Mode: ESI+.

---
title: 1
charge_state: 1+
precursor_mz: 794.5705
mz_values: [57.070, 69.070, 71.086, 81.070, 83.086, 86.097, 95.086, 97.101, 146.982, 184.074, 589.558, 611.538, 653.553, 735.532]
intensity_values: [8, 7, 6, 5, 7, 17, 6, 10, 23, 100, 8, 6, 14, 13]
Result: Composition C45H81NO8P+; not identified further. Class: Glycerophospholipids. (p = 0.90). tR 12.3 min. CE 27.5.
Assigned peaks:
735.532: C43H76O7P+ (loss of C2H5NO)
653.553: C43H73O4+ (loss of C2H8NO4P)
589.558: C39H73O3+
184.074: C5H15NO4P+
97.101: C7H13+
95.086: C7H11+
86.097: C5H12N+
83.086: C6H11+
81.070: C6H9+
71.086: C5H11+
69.070: C5H9+
57.070: C4H9+

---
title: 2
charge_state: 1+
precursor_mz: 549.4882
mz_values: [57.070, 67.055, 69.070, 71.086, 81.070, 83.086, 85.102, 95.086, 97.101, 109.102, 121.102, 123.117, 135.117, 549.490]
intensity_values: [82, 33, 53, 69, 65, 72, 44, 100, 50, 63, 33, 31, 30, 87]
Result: C35H65O4+; most likely C35H66O5 as [M+H-H2O]+. No structure assigned. Class: Glycerolipids. (p = 0.96). tR 12.3 min. CE 27.5.
Assigned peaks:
549.490: precursor
135.117: C10H15+
123.117: C9H15+
121.102: C9H13+
109.102: C8H13+
97.101: C7H13+
95.086: C7H11+
85.102: C6H13+
83.086: C6H11+
81.070: C6H9+
71.086: C5H11+
69.070: C5H9+
67.055: C5H7+
57.070: C4H9+

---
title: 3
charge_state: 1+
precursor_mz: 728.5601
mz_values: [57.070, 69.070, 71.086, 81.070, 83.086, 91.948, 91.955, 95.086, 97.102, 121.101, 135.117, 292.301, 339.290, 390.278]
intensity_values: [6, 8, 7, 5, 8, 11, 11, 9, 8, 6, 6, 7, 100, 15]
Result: C41H79NO7P+; most likely C41H78NO7P as [M+H]+. No structure assigned. Class: Glycerophospholipids. (p = 0.93). tR 12.3 min. CE 27.5.
Assigned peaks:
339.290: C21H39O3+
292.301: C20H38N+
135.117: C10H15+
121.101: C9H13+
97.102: C7H13+
95.086: C7H11+
83.086: C6H11+
81.070: C6H9+
71.086: C5H11+
69.070: C5H9+
57.070: C4H9+

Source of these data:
Organism: Mus musculus
Mass spectrometer: Thermo Q Exactive Orbitrap
Study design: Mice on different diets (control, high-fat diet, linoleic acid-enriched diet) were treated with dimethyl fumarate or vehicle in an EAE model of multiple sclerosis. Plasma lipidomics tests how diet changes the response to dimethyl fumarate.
Treatment: vehicle
Medium: linoleic acid-enriched diet
Material: blood plasma
Sample metadata: sample source: Plasma; diet: LA
Project: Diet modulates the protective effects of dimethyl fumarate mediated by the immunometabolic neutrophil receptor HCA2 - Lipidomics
